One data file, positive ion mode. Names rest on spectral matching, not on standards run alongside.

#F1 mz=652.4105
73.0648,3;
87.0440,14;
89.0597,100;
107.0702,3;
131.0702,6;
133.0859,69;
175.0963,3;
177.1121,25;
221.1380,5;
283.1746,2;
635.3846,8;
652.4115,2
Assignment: Level 3: C28H58O15 | [M+NH4]+ | HO-PEG14-OH or isomer | C(COCCOCCOCCOCCOCCOCCOCCO)OCCOCCOCCOCCOCCOCCO. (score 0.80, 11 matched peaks). Eluted at 471 s.
Annotated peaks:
  m/z 73.0648 C4H9O+
  m/z 87.0440 C4H7O2+
  m/z 89.0597 C4H9O2+
  m/z 131.0702 C6H11O3+
  m/z 133.0859 C6H13O3+
  m/z 175.0963 C8H15O4+
  m/z 177.1121 C8H17O4+
  m/z 221.1380 C10H21O5+
  m/z 652.4115 C28H62NO15+ precursor

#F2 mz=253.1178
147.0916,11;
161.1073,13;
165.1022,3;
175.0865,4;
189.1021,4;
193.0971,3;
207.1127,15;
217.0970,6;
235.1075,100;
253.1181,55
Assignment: C12H17N2O4+; most likely C12H16N2O4 as [M+H]+. No structure assigned. Eluted at 469 s.
Ranked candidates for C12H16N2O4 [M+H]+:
  3-ethyl-2,5-pyrazinedipropanoic acid, CCc1nc(CCC(=O)O)cnc1CCC(=O)O: 0.32
  Cc1nc(CCC(=O)O)c(C)nc1CCC(=O)O: 0.13
  OCC1Cc2nc3c(nc2CO1)C(CO)OCC3: 0.05
  none of these: 0.50
Annotated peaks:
  m/z 147.0916 C9H11N2+
  m/z 161.1073 C10H13N2+
  m/z 207.1127 C11H15N2O2+
  m/z 217.0970 C12H13N2O2+
  m/z 235.1075 C12H15N2O3+
  m/z 253.1181 C12H17N2O4+ precursor

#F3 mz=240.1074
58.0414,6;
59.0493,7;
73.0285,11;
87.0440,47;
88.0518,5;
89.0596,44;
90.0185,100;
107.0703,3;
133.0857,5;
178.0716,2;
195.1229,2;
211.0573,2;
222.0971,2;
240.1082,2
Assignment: Ion formula C8H18NO7+; adduct and structure open. Eluted at 476 s.
Annotated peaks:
  m/z 59.0493 C3H7O+
  m/z 73.0285 C3H5O2+
  m/z 87.0440 C4H7O2+
  m/z 89.0596 C4H9O2+
  m/z 90.0185 C2H4NO3+
  m/z 133.0857 C6H13O3+
  m/z 240.1082 C8H18NO7+ precursor

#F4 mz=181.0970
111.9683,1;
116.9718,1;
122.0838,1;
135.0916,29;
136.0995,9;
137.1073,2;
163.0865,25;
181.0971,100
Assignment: Ion formula C9H13N2O2+; adduct and structure open. Eluted at 469 s.
Annotated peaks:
  m/z 135.0916 C8H11N2+
  m/z 136.0995 C8H12N2+•
  m/z 137.1073 C8H13N2+
  m/z 163.0865 C9H11N2O+
  m/z 181.0971 C9H13N2O2+ precursor

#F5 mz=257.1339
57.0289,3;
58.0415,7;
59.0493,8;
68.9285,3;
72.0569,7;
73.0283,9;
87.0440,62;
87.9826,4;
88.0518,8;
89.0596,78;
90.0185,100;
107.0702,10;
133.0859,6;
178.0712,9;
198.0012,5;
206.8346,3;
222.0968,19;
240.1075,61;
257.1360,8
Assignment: Ion formula probably C8H21N2O7+. Eluted at 475 s.
Annotated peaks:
  m/z 59.0493 C3H7O+
  m/z 73.0283 C3H5O2+
  m/z 87.0440 C4H7O2+
  m/z 89.0596 C4H9O2+
  m/z 90.0185 C2H4NO3+
  m/z 107.0702 C4H11O3+
  m/z 133.0859 C6H13O3+
  m/z 178.0712 C6H12NO5+
  m/z 222.0968 C8H16NO6+
  m/z 240.1075 C8H18NO7+
  m/z 257.1360 C8H21N2O7+ precursor

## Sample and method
Sample origin: Komagataella phaffii
Instrument: Q Exactive HF
Sample metadata: method: reverse phase, positive mode, DDA, Q Exactive HF
Project: Komagataella phaffii metabolites RP ACN
